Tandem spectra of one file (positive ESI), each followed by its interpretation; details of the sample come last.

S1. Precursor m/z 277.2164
67.0544:26 C5H7+,71.0856:45 C5H11+,79.0543:34 C6H7+ (loss of C12H22O2),81.0699:47 C6H9+ (loss of C12H20O2),93.0699:70 C7H9+ (loss of C11H20O2),95.0855:33 C7H11+ (loss of C11H18O2),99.0805:34 C6H11O+ (loss of C12H18O),107.0856:50 C8H11+ (loss of C10H18O2),121.1012:56 C9H13+ (loss of C9H16O2),135.1169:73 C10H15+ (loss of C8H14O2),149.1325:23 C11H17+ (loss of C7H12O2),179.1431:74 C12H19O+ (loss of C6H10O),235.1693:20 C15H23O2+ (loss of C3H6),277.2162:100 C18H29O2+ (precursor)
Annotation?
Composition C18H29O2+; not identified further. RT = 400 s

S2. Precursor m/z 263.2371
67.0544:21 C5H7+ (loss of C13H24O),81.0699:40 C6H9+ (loss of C12H22O),95.0855:44 C7H11+ (loss of C11H20O),107.0856:11 C8H11+ (loss of C10H20O),109.1012:33 C8H13+ (loss of C10H18O),121.1012:15 C9H13+ (loss of C9H18O),123.1168:18 C9H15+ (loss of C9H16O),133.1012:15 C10H13+ (loss of C8H18O),135.1169:12 C10H15+ (loss of C8H16O),147.1169:15 C11H15+ (loss of C7H16O),149.1326:12 C11H17+ (loss of C7H14O),161.1326:13 C12H17+ (loss of C6H14O),245.2264:52 C18H29+ (loss of H2O),263.2370:100 C18H31O+ (precursor)
Which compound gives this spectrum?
Composition C18H31O+; not identified further. Likely class: Fatty Acyls. RT = 403 s

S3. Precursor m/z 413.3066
85.0648:18 C5H9O+,107.0856:11 C8H11+,119.0856:11 C9H11+,121.1012:13 C9H13+,147.1169:12 C11H15+,157.1012:18 C12H13+,159.1168:12 C12H15+,182.1177:23,214.1074:36,253.1951:63 C19H25+ (loss of C8H16O3),271.2058:100 C19H27O+ (loss of C8H14O2),272.2092:14,273.1827:42,413.3016:41 C27H41O3+ (precursor)
What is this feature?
Composition C27H41O3+; not identified further. Likely class: Steroids and steroid derivatives. RT = 404 s

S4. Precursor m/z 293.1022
69.0336:3 C4H5O+,197.0598:3 C13H9O2+ (loss of C2H8O4),198.0674:3,201.0910:6 C13H13O2+ (loss of C2H4O4),211.0754:4 C14H11O2+ (loss of CH6O4),213.0911:5 C14H13O2+ (loss of CH4O4),229.0859:22 C14H13O3+ (loss of CH2O2 + H2O),231.1015:4 C14H15O3+ (loss of CH2O3),239.0703:7 C15H11O3+ (loss of 3 H2O),247.0965:3,257.0808:100 C15H13O4+ (loss of 2 H2O),258.0843:9,275.0914:33 C15H15O5+ (loss of H2O),293.1023:5 C15H17O6+ (precursor)
Best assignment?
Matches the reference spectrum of Altenuene. Formula C15H16O6, ion [M+H]+, structure COc1cc(O)c2c(c1)C1=CC(O)C(O)CC1(C)OC2=O. RT = 404 s

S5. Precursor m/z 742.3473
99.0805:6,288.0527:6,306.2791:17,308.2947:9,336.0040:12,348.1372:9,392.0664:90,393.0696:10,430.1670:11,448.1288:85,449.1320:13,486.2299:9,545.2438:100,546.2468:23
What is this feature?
No confident match or formula. RT = 405 s

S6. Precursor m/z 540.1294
198.1490:2,208.0967:2,214.1077:2,411.1107:3,481.1157:3,494.1265:3,495.1315:2,496.1407:4,522.1188:44 C30H20NO8+ (loss of H2O),523.1249:22,525.1058:100 C29H19NO9+•,526.1089:17,540.1293:41 C30H22NO9+ (precursor)
Annotation?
Composition C30H22NO9+; not identified further. Likely class: Isoquinolines and derivatives. RT = 407 s

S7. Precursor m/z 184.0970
81.0699:3 C6H9+ (loss of C3H5NO3),97.0649:3 C6H9O+ (loss of C3H5NO2),121.0649:3 C8H9O+ (loss of CH5NO2),121.1012:3,125.0598:24 C7H9O2+ (loss of C2H5NO),139.0754:35 C8H11O2+ (loss of CH3NO),141.0546:5 C7H9O3+ (loss of C2H5N),142.0496:3 C6H8NO3+ (loss of C3H6),142.0863:3 C7H12NO2+ (loss of C2H2O),157.0860:5 C8H13O3+ (loss of HCN),166.0863:9 C9H12NO2+ (loss of H2O),167.0703:21 C9H11O3+ (loss of NH3),167.1068:2,184.0969:100 C9H14NO3+ (precursor)
What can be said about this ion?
Ion C9H14NO3+, likely [M+H]+ of C9H13NO3; structure open. RT = 407 s.
Ranked candidates for C9H13NO3 [M+H]+: 3-Aipta, CC(=O)C1=C(O)C(C(C)C)NC1=O 0.15; not listed 0.85

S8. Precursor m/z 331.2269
81.0699:21 C6H9+,95.0492:38 C6H7O+,95.0856:28 C7H11+,107.0856:21 C8H11+,109.1012:100 C8H13+,121.1012:31 C9H13+,123.0441:38 C7H7O2+,135.1169:38 C10H15+ (loss of C11H16O3),141.0547:46 C7H9O3+ (loss of C14H22),189.1638:27 C14H21+ (loss of C7H10O3),191.1795:46 C14H23+ (loss of C7H8O3),295.2056:37 C21H27O+ (loss of 2 H2O),313.2160:59 C21H29O2+ (loss of H2O),331.2267:65 C21H31O3+ (precursor)
Identity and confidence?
Composition C21H31O3+; not identified further. Likely class: Prenol lipids. RT = 407 s

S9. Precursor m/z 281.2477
57.0702:46 C4H9+,67.0544:45 C5H7+,69.0700:100 C5H9+,81.0699:92 C6H9+,83.0855:95 C6H11+ (loss of C12H22O2),95.0856:89 C7H11+ (loss of C11H22O2),97.1013:90 C7H13+ (loss of C11H20O2),109.1012:59 C8H13+ (loss of C10H20O2),111.1169:38 C8H15+ (loss of C10H18O2),212.9721:42,226.9512:68,240.9668:51,245.2264:52 C18H29+ (loss of 2 H2O),263.2367:42 C18H31O+ (loss of H2O)
What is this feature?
Composition C18H33O2+; not identified further. Likely class: Fatty Acyls. RT = 412 s

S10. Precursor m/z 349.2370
81.0699:26 C6H9+,95.0492:32 C6H7O+,95.0856:33 C7H11+,109.1013:100 C8H13+,121.1012:32 C9H13+,123.0441:33 C7H7O2+,135.1169:36 C10H15+,141.0547:55 C7H9O3+,191.1796:40 C14H23+ (loss of C7H10O4),203.1795:26 C15H23+ (loss of C6H10O4),295.2056:36 C21H27O+ (loss of 3 H2O),313.2162:58 C21H29O2+ (loss of 2 H2O),331.2267:98 C21H31O3+ (loss of H2O),349.2361:54 C21H33O4+ (precursor)
What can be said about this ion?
Ion C21H33O4+, likely [M+H]+ of C21H32O4; structure open. Likely class: Prenol lipids. RT = 412 s

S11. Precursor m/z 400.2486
81.0699:20 C6H9+,84.0444:15 C4H6NO+,95.0855:16 C7H11+,105.0700:24 C8H9+,107.0856:25 C8H11+,145.1013:31 C11H13+,159.1169:15 C12H15+,178.0862:17 C10H12NO2+,188.0553:13,196.0970:38 C10H14NO3+,200.0919:14,201.1639:100 C15H21+ (loss of C9H13NO4),382.2358:20,400.2455:35 C24H34NO4+ (precursor)
Which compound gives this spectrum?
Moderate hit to Altersetin, C(=CC=CC)C1C=CC2CC(C)CCC2C1(C)C(O)=C1C(=O)C(C(C)O)N=C1O; C24H33NO4 as [M+H]+. The formula is firmer than the structure. Ambiguous: CC=CC=CC1C=CC2CC(C)CCC2C1(C)C(=O)c1c(O)[nH]c(C(C)O)c1O fits too. RT = 414 s

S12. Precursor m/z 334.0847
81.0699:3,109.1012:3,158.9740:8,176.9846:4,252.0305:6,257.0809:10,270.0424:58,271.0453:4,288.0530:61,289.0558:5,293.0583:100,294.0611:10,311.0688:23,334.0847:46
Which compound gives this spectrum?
Not annotated. RT = 416 s

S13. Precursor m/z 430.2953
161.1325:22 C12H17+,170.1176:30 C9H16NO2+,182.1177:26 C10H16NO2+,214.1075:100 C10H16NO4+,215.1109:7,253.1952:14,269.1901:11,271.2058:72,340.2269:11 C22H30NO2+ (loss of C4H10O2),358.2375:12 C22H32NO3+ (loss of C4H8O),394.2740:17 C26H36NO2+ (loss of 2 H2O),412.2849:81 C26H38NO3+ (loss of H2O),413.3015:28,430.2965:16 C26H40NO4+ (precursor)
What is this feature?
C26H39NO4, [M+H]+: CCC(C)c1c(O)c(C(=O)C2C3C(C)CC(C)CC3C=CC2C2(C)OC2C)c(O)n1C or an isomer (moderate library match). RT = 416 s

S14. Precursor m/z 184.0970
81.0700:3 C6H9+ (loss of C3H5NO3),97.0648:3 C6H9O+ (loss of C3H5NO2),121.0649:3 C8H9O+ (loss of CH5NO2),121.1012:3,125.0598:25 C7H9O2+ (loss of C2H5NO),139.0754:35 C8H11O2+ (loss of CH3NO),141.0545:4 C7H9O3+ (loss of C2H5N),142.0496:4 C6H8NO3+ (loss of C3H6),142.0864:3 C7H12NO2+ (loss of C2H2O),157.0860:5 C8H13O3+ (loss of HCN),166.0862:9 C9H12NO2+ (loss of H2O),167.0703:21 C9H11O3+ (loss of NH3),167.1068:2,184.0969:100 C9H14NO3+ (precursor)
Which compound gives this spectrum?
Ion C9H14NO3+, likely [M+H]+ of C9H13NO3; structure open. RT = 418 s.
Ranked candidates for C9H13NO3 [M+H]+: 3-Aipta, CC(=O)C1=C(O)C(C(C)C)NC1=O 0.15; not listed 0.85

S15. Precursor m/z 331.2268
81.0699:25 C6H9+,95.0491:49 C6H7O+,95.0855:30 C7H11+,107.0855:25 C8H11+,109.1012:100 C8H13+,121.1012:32 C9H13+,123.0440:49 C7H7O2+,135.1169:41 C10H15+ (loss of C11H16O3),141.0546:53 C7H9O3+ (loss of C14H22),189.1638:40 C14H21+ (loss of C7H10O3),191.1795:48 C14H23+ (loss of C7H8O3),295.2055:49 C21H27O+ (loss of 2 H2O),313.2161:76 C21H29O2+ (loss of H2O),331.2266:80 C21H31O3+ (precursor)
What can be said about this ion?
Composition C21H31O3+; not identified further. Likely class: Prenol lipids. RT = 418 s

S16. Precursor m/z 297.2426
67.0544:23 C5H7+,71.0856:85 C5H11+,81.0699:45 C6H9+,95.0855:39 C7H11+,99.0805:100 C6H11O+ (loss of C12H22O2),109.1012:23 C8H13+ (loss of C10H20O3),147.1168:51 C11H15+ (loss of C7H18O3),153.1274:14 C10H17O+ (loss of C8H16O2),163.1482:19 C12H19+ (loss of C6H14O3),165.1274:21 C11H17O+ (loss of C7H16O2),169.1223:21 C10H17O2+ (loss of C8H16O),243.2109:17 C18H27+ (loss of 3 H2O),261.2214:25 C18H29O+ (loss of 2 H2O),279.2318:98 C18H31O2+ (loss of H2O)
Identity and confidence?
Composition C18H33O3+; not identified further. RT = 419 s

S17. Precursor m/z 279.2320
67.0544:50 C5H7+,71.0856:44 C5H11+,81.0699:80 C6H9+ (loss of C12H22O2),95.0856:75 C7H11+ (loss of C11H20O2),99.0805:49 C6H11O+ (loss of C12H20O),109.1012:38 C8H13+ (loss of C10H18O2),123.1169:23 C9H15+ (loss of C9H16O2),135.1169:18 C10H15+ (loss of C8H16O2),137.1326:17 C10H17+ (loss of C8H14O2),147.1169:34 C11H15+ (loss of C7H16O2),149.0234:36,165.1274:22 C11H17O+ (loss of C7H14O),261.2214:22 C18H29O+ (loss of H2O),279.2318:100 C18H31O2+ (precursor)
Which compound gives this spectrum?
Composition C18H31O2+; not identified further. RT = 421 s

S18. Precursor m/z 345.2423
81.0700:24 C6H9+,95.0492:82 C6H7O+,95.0856:28 C7H11+,107.0856:25 C8H11+,109.1013:100 C8H13+,121.1013:29 C9H13+,123.0441:74 C7H7O2+,135.1169:32 C10H15+,155.0703:57 C8H11O3+ (loss of C14H22),189.1639:27 C14H21+ (loss of C8H12O3),191.1796:38 C14H23+ (loss of C8H10O3),295.2057:32 C21H27O+ (loss of CH6O2),327.2317:24 C22H31O2+ (loss of H2O),345.2422:46 C22H33O3+ (precursor)
Which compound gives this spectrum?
Composition C22H33O3+; not identified further. RT = 422 s

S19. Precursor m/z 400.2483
71.0856:12,81.0699:14 C6H9+,84.0444:12 C4H6NO+,99.0805:14,105.0700:21 C8H9+,107.0855:19 C8H11+,145.1013:32 C11H13+,159.1168:14 C12H15+,178.0864:16 C10H12NO2+,188.0555:13,196.0970:36 C10H14NO3+,201.1639:100 C15H21+ (loss of C9H13NO4),382.2362:18,400.2466:35 C24H34NO4+ (precursor)
What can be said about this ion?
Level 3: C24H33NO4 | [M+H]+ | Altersetin or isomer | CC=CC=CC1C=CC2CC(C)CCC2C1(C)C(O)=C1C(=O)C(C(C)O)N=C1O Ambiguous: CC=CC=CC1C=CC2CC(C)CCC2C1(C)C(=O)c1c(O)[nH]c(C(C)O)c1O fits too. RT = 424 s

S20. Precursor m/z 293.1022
69.0336:3,95.0492:3,151.1118:5,197.0599:3 C13H9O2+ (loss of C2H8O4),201.0911:6 C13H13O2+ (loss of C2H4O4),211.0755:3 C14H11O2+ (loss of CH6O4),213.0911:6 C14H13O2+ (loss of CH4O4),229.0860:23 C14H13O3+ (loss of CH2O2 + H2O),231.1015:5 C14H15O3+ (loss of CH2O3),239.0702:7 C15H11O3+ (loss of 3 H2O),257.0808:100 C15H13O4+ (loss of 2 H2O),258.0843:8,275.0915:32 C15H15O5+ (loss of H2O),293.1023:4 C15H17O6+ (precursor)
Which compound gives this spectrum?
Altenuene, C15H16O6, [M+H]+, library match (level 2). SMILES COc1cc(O)c2c(c1)C1=CC(O)C(O)CC1(C)OC2=O. RT = 424 s

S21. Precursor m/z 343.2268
67.0544:15 C5H7+,81.0700:10 C6H9+,95.0492:20 C6H7O+,107.0855:11 C8H11+,109.1013:100 C8H13+,123.0441:20 C7H7O2+,145.1012:11 C11H13+ (loss of C11H18O3),147.1170:11 C11H15+ (loss of C11H16O3),155.0703:15 C8H11O3+ (loss of C14H20),187.1483:11 C14H19+ (loss of C8H12O3),189.1640:14 C14H21+ (loss of C8H10O3),261.1485:11 C16H21O3+ (loss of C6H10),311.2006:10 C21H27O2+ (loss of CH4O),343.2266:39 C22H31O3+ (precursor)
What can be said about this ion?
Composition C22H31O3+; not identified further. RT = 425 s

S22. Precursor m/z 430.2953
85.0648:6 C5H9O+,113.0597:7 C6H9O2+,161.1324:26 C12H17+,170.1175:13 C9H16NO2+,182.1176:11 C10H16NO2+,214.1073:44 C10H16NO4+,253.1950:5 C19H25+ (loss of C7H15NO4),271.2057:100 C19H27O+ (loss of C7H13NO3),355.2621:9 C24H35O2+ (loss of C2H5NO2),358.2375:6 C22H32NO3+ (loss of C4H8O),394.2738:9 C26H36NO2+ (loss of 2 H2O),412.2845:37 C26H38NO3+ (loss of H2O),413.3044:34,430.2954:7 C26H40NO4+ (precursor)
Which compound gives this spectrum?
Composition C26H40NO4+; not identified further. RT = 427 s

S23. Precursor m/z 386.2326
84.0444:26 C4H6NO+,95.0856:25 C7H11+,105.0700:21 C8H9+,107.0856:19 C8H11+,130.0500:48 C5H8NO3+,145.1012:27 C11H13+,148.0605:48 C5H10NO4+,170.1176:38 C9H16NO2+,173.1325:20 C13H17+,187.1483:100 C14H19+ (loss of C9H13NO4),196.0969:36 C10H14NO3+ (loss of C13H18O),214.1075:64 C10H16NO4+ (loss of C13H16),368.2588:40,386.2302:33 C23H32NO4+ (precursor)
Annotation?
Composition C23H32NO4+; not identified further. RT = 427 s

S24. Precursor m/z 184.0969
81.0700:3 C6H9+ (loss of C3H5NO3),97.0649:3 C6H9O+ (loss of C3H5NO2),121.0648:3 C8H9O+ (loss of CH5NO2),121.1012:3,125.0598:25 C7H9O2+ (loss of C2H5NO),139.0754:34 C8H11O2+ (loss of CH3NO),141.0546:4 C7H9O3+ (loss of C2H5N),142.0496:4 C6H8NO3+ (loss of C3H6),142.0864:3 C7H12NO2+ (loss of C2H2O),157.0860:4 C8H13O3+ (loss of HCN),166.0862:9 C9H12NO2+ (loss of H2O),167.0703:21 C9H11O3+ (loss of NH3),167.1068:2,184.0969:100 C9H14NO3+ (precursor)
What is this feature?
Ion C9H14NO3+, likely [M+H]+ of C9H13NO3; structure open. RT = 429 s.
Ranked candidates for C9H13NO3 [M+H]+: 3-Aipta, CC(=O)C1=C(O)C(C(C)C)NC1=O 0.15; not listed 0.85

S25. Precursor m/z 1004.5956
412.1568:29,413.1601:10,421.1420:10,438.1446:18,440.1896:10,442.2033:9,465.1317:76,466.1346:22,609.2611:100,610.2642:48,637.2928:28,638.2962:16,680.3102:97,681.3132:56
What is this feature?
Unknown. RT = 430 s

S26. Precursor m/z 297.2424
67.0544:43 C5H7+,69.0700:43 C5H9+,71.0856:46 C5H11+,81.0699:77 C6H9+,83.0855:44 C6H11+,95.0856:78 C7H11+,99.0805:44 C6H11O+ (loss of C12H22O2),107.0856:41 C8H11+ (loss of C10H22O3),109.1012:48 C8H13+ (loss of C10H20O3),121.1012:53 C9H13+ (loss of C9H20O3),135.1168:52 C10H15+ (loss of C8H18O3),233.2264:43 C17H29+ (loss of CH2O2 + H2O),261.2214:41 C18H29O+ (loss of 2 H2O),279.2319:100 C18H31O2+ (loss of H2O)
What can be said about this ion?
Composition C18H33O3+; not identified further. RT = 430 s

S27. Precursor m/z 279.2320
67.0544:69 C5H7+,69.0700:12 C5H9+,81.0699:100 C6H9+ (loss of C12H22O2),95.0855:93 C7H11+ (loss of C11H20O2),107.0856:11 C8H11+ (loss of C10H20O2),109.1012:56 C8H13+ (loss of C10H18O2),121.1012:13 C9H13+ (loss of C9H18O2),123.1168:41 C9H15+ (loss of C9H16O2),135.1169:11 C10H15+ (loss of C8H16O2),137.1326:20 C10H17+ (loss of C8H14O2),149.0233:16,219.0653:13,261.2214:12 C18H29O+ (loss of H2O),279.2317:62 C18H31O2+ (precursor)
What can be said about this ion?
Composition C18H31O2+; not identified further. RT = 432 s

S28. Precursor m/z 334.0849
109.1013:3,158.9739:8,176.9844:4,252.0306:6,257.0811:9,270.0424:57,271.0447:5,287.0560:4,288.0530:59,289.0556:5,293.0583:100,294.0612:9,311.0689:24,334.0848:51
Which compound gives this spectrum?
Unassigned. RT = 433 s

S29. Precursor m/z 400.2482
79.0543:9 C6H7+,81.0700:11 C6H9+,84.0444:16 C4H6NO+,105.0700:24 C8H9+,107.0855:19 C8H11+,145.1012:31 C11H13+,152.0343:10 C7H6NO3+,159.1169:14 C12H15+,178.0863:16 C10H12NO2+,188.0555:13,196.0970:38 C10H14NO3+,201.1639:100 C15H21+ (loss of C9H13NO4),382.2376:19 C24H32NO3+ (loss of H2O),400.2481:36 C24H34NO4+ (precursor)
Annotation?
Putatively Altersetin (C24H33NO4, [M+H]+): CC=CC=CC1C=CC2CC(C)CCC2C1(C)C(O)=C1C(=O)C(C(C)O)N=C1O Alternative with the same formula: CC=CC=CC1C=CC2CC(C)CCC2C1(C)C(=O)c1c(O)[nH]c(C(C)O)c1O. Belongs to Pyrrolines. RT = 435 s

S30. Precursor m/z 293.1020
69.0328:2,197.0600:3 C13H9O2+ (loss of C2H8O4),198.0673:2,201.0911:7 C13H13O2+ (loss of C2H4O4),211.0754:4 C14H11O2+ (loss of CH6O4),213.0910:5 C14H13O2+ (loss of CH4O4),229.0859:22 C14H13O3+ (loss of CH2O2 + H2O),231.1016:5 C14H15O3+ (loss of CH2O3),239.0702:7 C15H11O3+ (loss of 3 H2O),257.0808:100 C15H13O4+ (loss of 2 H2O),258.0843:10,275.0915:33 C15H15O5+ (loss of H2O),276.0946:3,293.1023:4 C15H17O6+ (precursor)
What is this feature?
Neutral formula C15H16O6 ([M+H]+); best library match Altenuene, SMILES COc1cc(O)c2c(c1)C1=CC(O)C(O)CC1(C)OC2=O. Compound class: Benzopyrans. RT = 435 s

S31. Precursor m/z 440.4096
57.0702:3 C4H9+,62.0603:15 C2H8NO+,81.0699:3,84.0808:3 C5H10N+,85.0648:6 C5H9O+,102.0914:14 C5H12NO+,123.1168:4 C9H15+,201.1640:3 C15H21+,283.2631:38 C18H35O2+ (loss of C9H19NO),284.2665:4,300.2896:11 C18H38NO2+ (loss of C9H16O),340.3208:67 C21H42NO2+ (loss of C6H12O),341.3241:8,440.4095:100 C27H54NO3+ (precursor)
What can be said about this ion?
Ion C27H54NO3+, likely [M+H]+ of C27H53NO3; structure open. RT = 436 s.
Ranked candidates for C27H53NO3 [M+H]+: CCCCCCCCCCCCCCCC(=O)OCCN1C(C)(C)CC(O)CC1(C)C (in silico) 0.20; not listed 0.80

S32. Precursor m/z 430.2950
161.1325:14 C12H17+,163.1481:6 C12H19+,170.1175:29 C9H16NO2+ from *c1c(O)c(C(C)CC)n(C)c1O,182.1176:26 C10H16NO2+,196.0967:7 C10H14NO3+ from *C(=O)c1c(O)c(C(C)CC)n(C)c1O,214.1074:100 C10H16NO4+,271.2057:27,316.2270:7 C20H30NO2+ (loss of C6H10O2),340.2268:11 C22H30NO2+ (loss of C4H10O2),358.2376:12 C22H32NO3+ from *C1C=CC2CC(C)CC(C)C2C1C(=O)c1c(O)c(C(C)CC)n(C)c1O,394.2738:19 C26H36NO2+ (loss of 2 H2O),412.2845:85 C26H38NO3+ (loss of H2O),413.2896:19,430.2942:15 C26H40NO4+ (precursor)
Best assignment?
Level 2: C26H39NO4 | [M+H]+ | C(C)C(C)c1c(O)c(C(=O)C2C3C(C)CC(C)CC3C=CC2C2(C)OC2C)c(O)n1C. RT = 437 s

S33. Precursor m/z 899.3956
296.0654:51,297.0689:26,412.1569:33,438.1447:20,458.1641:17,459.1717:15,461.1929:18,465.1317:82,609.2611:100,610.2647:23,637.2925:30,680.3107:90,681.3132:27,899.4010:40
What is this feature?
No confident match or formula. RT = 439 s

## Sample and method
Species: Alternaria
Acquired on: Q Exactive
Study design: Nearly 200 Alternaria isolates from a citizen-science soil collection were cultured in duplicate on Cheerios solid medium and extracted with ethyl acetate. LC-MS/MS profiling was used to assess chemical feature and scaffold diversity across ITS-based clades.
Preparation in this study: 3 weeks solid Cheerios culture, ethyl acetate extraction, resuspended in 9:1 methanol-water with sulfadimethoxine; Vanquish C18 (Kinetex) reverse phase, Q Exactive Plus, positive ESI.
Extract: ethyl acetate
Time: 3 weeks
Material: fungal culture extract
Method: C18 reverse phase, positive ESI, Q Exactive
Project: Chemical and Genetic Fungal Diversity
